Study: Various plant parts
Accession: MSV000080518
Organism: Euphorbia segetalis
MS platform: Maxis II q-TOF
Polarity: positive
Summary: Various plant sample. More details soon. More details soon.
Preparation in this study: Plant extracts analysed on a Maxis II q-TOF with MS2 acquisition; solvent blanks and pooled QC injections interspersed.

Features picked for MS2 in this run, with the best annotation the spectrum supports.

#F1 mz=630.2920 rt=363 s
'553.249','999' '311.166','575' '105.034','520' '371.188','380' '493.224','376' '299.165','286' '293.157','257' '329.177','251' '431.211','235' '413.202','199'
Ion formula C33H44NO11+; adduct and structure open.
Peak formulas, by exact mass: 105.034 C7H5O+; 299.165 C19H23O3+; 311.166 C23H21N+•; 329.177 C23H23NO+•; 371.188 C25H25NO2+•; 413.202 C17H33O11+; 493.224 C32H31NO4+•; 553.249 C27H39NO11+•

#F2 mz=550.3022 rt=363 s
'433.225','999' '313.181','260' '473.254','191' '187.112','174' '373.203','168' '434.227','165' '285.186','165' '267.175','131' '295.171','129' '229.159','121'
Ion formula C29H44NO9+; adduct and structure open. Likely class: Prenol lipids.
Peak formulas, by exact mass: 187.112 C13H15O+; 229.159 C16H21O+; 433.225 C27H31NO4+•; 473.254 C27H37O7+ (loss of C2H7NO2)

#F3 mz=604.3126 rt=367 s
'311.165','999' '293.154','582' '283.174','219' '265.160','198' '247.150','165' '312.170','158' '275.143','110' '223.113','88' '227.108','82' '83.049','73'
Ion formula C32H46NO10+; adduct and structure open. Likely class: Prenol lipids.
Peak formulas, by exact mass: 83.049 C5H7O+; 275.143 C20H19O+; 283.174 C12H27O7+; 293.154 C20H21O2+; 311.165 C23H21N+•

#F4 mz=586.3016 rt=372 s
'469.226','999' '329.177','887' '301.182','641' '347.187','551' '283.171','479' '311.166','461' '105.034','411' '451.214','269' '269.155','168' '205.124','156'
Ion formula C32H44NO9+; adduct and structure open.
Peak formulas, by exact mass: 105.034 C7H5O+; 301.182 C22H23N+•; 311.166 C23H21N+•; 329.177 C23H23NO+•; 347.187 C23H25NO2+•; 451.214 C30H29NO3+•; 469.226 C30H31NO4+•

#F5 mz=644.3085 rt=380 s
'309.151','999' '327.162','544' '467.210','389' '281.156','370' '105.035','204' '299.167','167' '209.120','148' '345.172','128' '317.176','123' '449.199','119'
Ion formula C34H46NO11+; adduct and structure open.
Peak formulas, by exact mass: 209.120 C15H15N+•; 299.167 C22H21N+•; 309.151 C23H19N+•; 317.176 C22H23NO+•; 327.162 C23H21NO+•; 345.172 C23H23NO2+•; 449.199 C20H33O11+

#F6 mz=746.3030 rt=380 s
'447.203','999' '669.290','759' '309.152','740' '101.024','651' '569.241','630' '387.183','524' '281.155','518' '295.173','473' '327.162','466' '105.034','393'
Ion formula C37H48NO15+; adduct and structure open.
Peak formulas, by exact mass: 105.034 C7H5O+; 309.152 C23H19N+•; 327.162 C23H21NO+•; 387.183 C25H25NO3+•; 447.203 C27H29NO5+•; 569.241 C24H41O15+; 669.290 C36H45O12+ (loss of CH3NO3)

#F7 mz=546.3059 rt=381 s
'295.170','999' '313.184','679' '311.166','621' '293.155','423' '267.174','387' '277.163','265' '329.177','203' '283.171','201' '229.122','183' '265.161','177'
C30H44NO8+; most likely C30H40O8 as [M+NH4]+. No structure assigned. Likely class: Prenol lipids.
Peak formulas, by exact mass: 229.122 C15H17O2+; 267.174 C19H23O+; 277.163 C13H25O6+; 295.170 C20H23O2+; 313.184 C13H29O8+

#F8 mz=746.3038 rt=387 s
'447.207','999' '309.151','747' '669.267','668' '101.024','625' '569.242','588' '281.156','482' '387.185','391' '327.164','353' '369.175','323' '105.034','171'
Ion formula C37H48NO15+; adduct and structure open.
Peak formulas, by exact mass: 101.024 C4H5O3+; 309.151 C23H19N+•; 327.164 C13H27O9+; 369.175 C15H29O10+; 387.185 C15H31O11+; 447.207 C17H35O13+; 569.242 C24H41O15+

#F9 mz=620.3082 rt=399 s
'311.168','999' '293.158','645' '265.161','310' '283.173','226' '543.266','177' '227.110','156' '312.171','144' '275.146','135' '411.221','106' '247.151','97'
C32H46NO11+; most likely C32H42O11 as [M+NH4]+. No structure assigned. Likely class: Prenol lipids.
Peak formulas, by exact mass: 283.173 C12H27O7+; 293.158 C13H25O7+; 311.168 C13H27O8+; 411.221 C18H35O10+; 543.266 C26H41NO11+•

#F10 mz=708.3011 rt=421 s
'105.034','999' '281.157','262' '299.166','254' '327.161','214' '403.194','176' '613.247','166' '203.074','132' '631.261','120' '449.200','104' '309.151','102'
Ion formula C38H46NO12+; adduct and structure open.
Peak formulas, by exact mass: 105.034 C7H5O+; 299.166 C22H21N+•; 309.151 C23H19N+•; 327.161 C23H21NO+•; 403.194 C19H31O9+; 449.200 C20H33O11+; 631.261 C32H41NO12+•

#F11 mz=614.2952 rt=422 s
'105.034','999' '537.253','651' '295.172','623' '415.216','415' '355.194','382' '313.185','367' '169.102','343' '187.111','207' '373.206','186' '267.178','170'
Ion formula C33H44NO10+; adduct and structure open.
Peak formulas, by exact mass: 105.034 C7H5O+; 187.111 C13H15O+; 267.178 C12H27O6+; 313.185 C13H29O8+; 355.194 C15H31O9+; 373.206 C15H33O10+; 537.253 C27H39NO10+•

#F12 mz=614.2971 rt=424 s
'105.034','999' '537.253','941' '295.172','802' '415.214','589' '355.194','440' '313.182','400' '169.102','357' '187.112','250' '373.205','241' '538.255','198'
Ion formula C33H44NO10+; adduct and structure open.
Peak formulas, by exact mass: 105.034 C7H5O+; 187.112 C13H15O+; 313.182 C23H23N+•; 355.194 C15H31O9+; 373.205 C15H33O10+; 415.214 C27H29NO3+•; 537.253 C27H39NO10+•

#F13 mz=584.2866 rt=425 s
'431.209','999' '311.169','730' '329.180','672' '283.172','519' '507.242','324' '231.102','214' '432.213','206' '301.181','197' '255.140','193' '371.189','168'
Ion formula C32H42NO9+; adduct and structure open.
Peak formulas, by exact mass: 231.102 C14H15O3+; 301.181 C22H23N+•; 311.169 C13H27O8+; 329.180 C13H29O9+; 431.209 C27H29NO4+•

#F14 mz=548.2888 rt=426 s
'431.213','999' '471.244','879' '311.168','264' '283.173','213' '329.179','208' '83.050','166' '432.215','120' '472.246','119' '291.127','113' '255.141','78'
Ion formula C29H42NO9+; adduct and structure open.
Peak formulas, by exact mass: 311.168 C13H27O8+; 329.179 C13H29O9+; 431.213 C20H33NO9+•; 471.244 C23H37NO9+•

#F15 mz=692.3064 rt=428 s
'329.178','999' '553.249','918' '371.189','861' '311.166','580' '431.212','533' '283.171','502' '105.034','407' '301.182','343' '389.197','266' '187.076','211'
Ion formula C38H46NO11+; adduct and structure open. Likely class: Prenol lipids.
Peak formulas, by exact mass: 105.034 C7H5O+; 187.076 C12H11O2+; 301.182 C22H23N+•; 311.166 C23H21N+•; 329.178 C13H29O9+; 371.189 C15H31O10+; 389.197 C25H27NO3+•; 431.212 C20H33NO9+•; 553.249 C27H39NO11+•

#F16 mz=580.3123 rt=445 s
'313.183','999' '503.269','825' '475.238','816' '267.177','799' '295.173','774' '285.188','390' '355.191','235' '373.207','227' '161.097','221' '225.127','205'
Ion formula C30H46NO10+; adduct and structure open. Likely class: Prenol lipids.
Peak formulas, by exact mass: 161.097 C11H13O+; 225.127 C16H17O+; 295.173 C13H27O7+; 313.183 C23H23N+•; 373.207 C15H33O10+; 503.269 C24H41NO10+•

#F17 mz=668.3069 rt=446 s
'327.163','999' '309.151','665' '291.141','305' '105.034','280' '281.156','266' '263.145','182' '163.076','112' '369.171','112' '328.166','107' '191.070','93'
Ion formula C36H46NO11+; adduct and structure open.
Peak formulas, by exact mass: 163.076 C10H11O2+; 191.070 C11H11O3+; 309.151 C23H19N+•; 327.163 C23H21NO+•; 369.171 C25H23NO2+•

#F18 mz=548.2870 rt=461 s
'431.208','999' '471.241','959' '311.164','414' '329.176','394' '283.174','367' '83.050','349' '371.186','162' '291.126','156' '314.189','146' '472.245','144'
Ion formula C29H42NO9+; adduct and structure open.
Peak formulas, by exact mass: 283.174 C12H27O7+; 291.126 C19H17NO2+•; 311.164 C20H23O3+; 371.186 C22H27O5+; 431.208 C27H29NO4+•

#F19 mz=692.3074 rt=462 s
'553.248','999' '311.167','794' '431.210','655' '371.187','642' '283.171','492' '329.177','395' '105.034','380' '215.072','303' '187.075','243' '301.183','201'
Ion formula C38H46NO11+; adduct and structure open. Likely class: Prenol lipids.
Peak formulas, by exact mass: 105.034 C7H5O+; 187.075 C12H11O2+; 215.072 C16H9N+•; 311.167 C23H21N+•; 329.177 C23H23NO+•; 371.187 C25H25NO2+•; 431.210 C27H29NO4+•; 553.248 C27H39NO11+•

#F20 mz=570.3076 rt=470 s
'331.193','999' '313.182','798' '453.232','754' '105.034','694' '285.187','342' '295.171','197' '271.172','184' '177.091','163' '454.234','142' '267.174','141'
Ion formula C32H44NO8+; adduct and structure open.
Peak formulas, by exact mass: 105.034 C7H5O+; 177.091 C11H13O2+; 267.174 C19H23O+; 313.182 C23H23N+•; 331.193 C23H25NO+•

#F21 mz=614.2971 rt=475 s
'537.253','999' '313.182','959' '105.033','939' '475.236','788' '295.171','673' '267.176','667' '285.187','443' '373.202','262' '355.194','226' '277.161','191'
Ion formula C33H44NO10+; adduct and structure open. Likely class: Prenol lipids.
Peak formulas, by exact mass: 105.033 C7H5O+; 313.182 C23H23N+•; 355.194 C25H25NO+•; 373.202 C22H29O5+; 475.236 C29H33NO5+•; 537.253 C27H39NO10+•

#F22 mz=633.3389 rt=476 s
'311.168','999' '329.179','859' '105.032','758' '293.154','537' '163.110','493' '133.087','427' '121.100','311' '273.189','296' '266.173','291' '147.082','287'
Ion formula C33H49N2O10+; adduct and structure open. This ion alone may not settle the call.
Peak formulas, by exact mass: 293.154 C20H21O2+; 311.168 C13H27O8+; 329.179 C13H29O9+

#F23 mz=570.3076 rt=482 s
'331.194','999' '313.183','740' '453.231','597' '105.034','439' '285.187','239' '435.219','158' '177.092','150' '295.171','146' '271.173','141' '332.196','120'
Ion formula C32H44NO8+; adduct and structure open.
Peak formulas, by exact mass: 105.034 C7H5O+; 313.183 C23H23N+•; 331.194 C23H25NO+•; 435.219 C30H29NO2+•; 453.231 C30H31NO3+•

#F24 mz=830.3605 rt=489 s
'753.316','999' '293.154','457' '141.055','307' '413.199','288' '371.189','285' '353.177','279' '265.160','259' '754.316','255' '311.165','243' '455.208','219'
Ion formula C42H56NO16+; adduct and structure open.
Peak formulas, by exact mass: 141.055 C7H9O3+; 311.165 C23H21N+•; 353.177 C25H23NO+•; 371.189 C15H31O10+; 413.199 C17H33O11+; 455.208 C29H29NO4+•; 753.316 C36H51NO16+•

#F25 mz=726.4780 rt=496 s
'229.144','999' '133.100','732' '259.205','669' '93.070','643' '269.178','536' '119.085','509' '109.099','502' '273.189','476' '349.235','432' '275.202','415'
Ion formula C39H68NO11+; adduct and structure open.
Peak formulas, by exact mass: 93.070 C7H9+; 119.085 C9H11+; 229.144 C12H21O4+; 259.205 C18H27O+; 349.235 C21H33O4+

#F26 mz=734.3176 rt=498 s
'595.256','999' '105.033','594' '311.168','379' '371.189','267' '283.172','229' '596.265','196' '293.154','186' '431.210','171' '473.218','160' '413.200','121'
Ion formula C40H48NO12+; adduct and structure open.
Peak formulas, by exact mass: 105.033 C7H5O+; 371.189 C15H31O10+; 413.200 C17H33O11+; 431.210 C17H35O12+; 595.256 C36H37NO7+•; 596.265 C36H38NO7+

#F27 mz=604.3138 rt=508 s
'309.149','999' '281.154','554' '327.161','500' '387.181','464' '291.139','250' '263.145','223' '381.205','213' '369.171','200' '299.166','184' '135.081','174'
Ion formula C32H46NO10+; adduct and structure open.
Peak formulas, by exact mass: 135.081 C9H11O+; 281.154 C19H21O2+; 291.139 C20H19O2+; 299.166 C22H21N+•; 309.149 C23H19N+•; 327.161 C23H21NO+•; 381.205 C24H29O4+; 387.181 C22H27O6+

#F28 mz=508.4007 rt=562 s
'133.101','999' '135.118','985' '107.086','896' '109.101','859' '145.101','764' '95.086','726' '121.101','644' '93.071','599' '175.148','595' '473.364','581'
C30H54NO5+; most likely C30H50O5 as [M+NH4]+. No structure assigned.
Peak formulas, by exact mass: 95.086 C7H11+; 107.086 C8H11+; 109.101 C8H13+; 145.101 C11H13+; 175.148 C13H19+

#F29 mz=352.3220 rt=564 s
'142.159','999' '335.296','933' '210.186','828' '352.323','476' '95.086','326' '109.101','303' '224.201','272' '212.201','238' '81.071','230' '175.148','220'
Ion formula C22H42NO2+; adduct and structure open.
Peak formulas, by exact mass: 81.071 C6H9+; 95.086 C7H11+; 109.101 C8H13+; 142.159 C9H20N+; 175.148 C13H19+; 212.201 C13H26NO+; 224.201 C14H26NO+; 352.323 C22H42NO2+ (precursor)

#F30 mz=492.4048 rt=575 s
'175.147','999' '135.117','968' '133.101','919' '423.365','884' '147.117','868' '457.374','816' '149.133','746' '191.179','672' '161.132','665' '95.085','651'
Ion formula C30H54NO4+; adduct and structure open.
Peak formulas, by exact mass: 95.085 C7H11+; 135.117 C10H15+; 147.117 C11H15+; 149.133 C11H17+; 161.132 C12H17+; 175.147 C13H19+; 191.179 C14H23+

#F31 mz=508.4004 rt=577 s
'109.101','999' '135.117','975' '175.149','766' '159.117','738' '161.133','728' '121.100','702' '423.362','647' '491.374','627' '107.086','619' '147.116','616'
C30H54NO5+; most likely C30H50O5 as [M+NH4]+. No structure assigned.
Peak formulas, by exact mass: 107.086 C8H11+; 109.101 C8H13+; 135.117 C10H15+; 147.116 C11H15+; 159.117 C12H15+; 161.133 C12H17+; 491.374 C30H51O5+ (loss of NH3)

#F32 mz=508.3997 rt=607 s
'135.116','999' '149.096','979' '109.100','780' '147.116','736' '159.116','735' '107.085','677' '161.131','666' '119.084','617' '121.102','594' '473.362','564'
C30H54NO5+; most likely C30H50O5 as [M+NH4]+. No structure assigned.
Peak formulas, by exact mass: 107.085 C8H11+; 119.084 C9H11+; 135.116 C10H15+; 147.116 C11H15+; 149.096 C10H13O+; 159.116 C12H15+; 161.131 C12H17+; 473.362 C30H49O4+ (loss of H2O + NH3)

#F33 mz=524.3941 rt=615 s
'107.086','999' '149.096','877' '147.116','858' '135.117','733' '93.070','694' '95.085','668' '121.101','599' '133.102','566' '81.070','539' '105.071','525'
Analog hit: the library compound | CCC1C(O)C2C(CC(O)C3(C)C(C(C)CC(C)C(=O)O)CCC23)C2(C)CCC(O)CC12 | [M+NH4]+ | delta +56.0262 | +C3H4O. Ion C30H54NO6+, neutral C30H50O6. The scaffold is a hypothesis.
Peak formulas, by exact mass: 81.070 C6H9+; 93.070 C7H9+; 95.085 C7H11+; 107.086 C8H11+; 135.117 C10H15+; 147.116 C11H15+; 149.096 C10H13O+

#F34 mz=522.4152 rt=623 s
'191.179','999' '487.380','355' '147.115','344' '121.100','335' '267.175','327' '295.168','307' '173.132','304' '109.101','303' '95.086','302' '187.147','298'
C31H56NO5+; most likely C31H52O5 as [M+NH4]+. No structure assigned.
Peak formulas, by exact mass: 95.086 C7H11+; 109.101 C8H13+; 173.132 C13H17+; 187.147 C14H19+; 191.179 C14H23+; 267.175 C19H23O+

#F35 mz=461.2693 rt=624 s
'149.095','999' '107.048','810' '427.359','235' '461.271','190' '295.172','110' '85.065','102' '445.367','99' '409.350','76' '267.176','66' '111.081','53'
Ion formula C30H37O4+; adduct and structure open. This ion alone may not settle the call.
Peak formulas, by exact mass: 85.065 C5H9O+; 107.048 C7H7O+; 111.081 C7H11O+; 149.095 C10H13O+; 461.271 C30H37O4+ (precursor)

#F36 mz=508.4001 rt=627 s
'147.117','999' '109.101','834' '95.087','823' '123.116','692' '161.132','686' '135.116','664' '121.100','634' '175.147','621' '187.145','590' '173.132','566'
Ion formula C30H54NO5+; adduct and structure open.
Peak formulas, by exact mass: 109.101 C8H13+; 123.116 C9H15+; 135.116 C10H15+; 147.117 C11H15+; 161.132 C12H17+; 173.132 C13H17+

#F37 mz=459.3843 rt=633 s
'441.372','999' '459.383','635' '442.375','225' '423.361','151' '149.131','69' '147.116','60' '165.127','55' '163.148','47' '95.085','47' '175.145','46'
C30H51O3+; most likely C30H50O3 as [M+H]+. No structure assigned.
Peak formulas, by exact mass: 95.085 C7H11+; 147.116 C11H15+; 149.131 C11H17+; 163.148 C12H19+; 165.127 C11H17O+; 423.361 C30H47O+ (loss of 2 H2O); 441.372 C30H49O2+ (loss of H2O); 459.383 C30H51O3+ (precursor)

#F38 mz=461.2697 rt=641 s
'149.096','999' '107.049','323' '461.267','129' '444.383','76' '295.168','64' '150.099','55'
Ion formula C30H37O4+; adduct and structure open. This ion alone may not settle the call.
Peak formulas, by exact mass: 107.049 C7H7O+; 149.096 C10H13O+; 295.168 C20H23O2+; 461.267 C30H37O4+ (precursor)
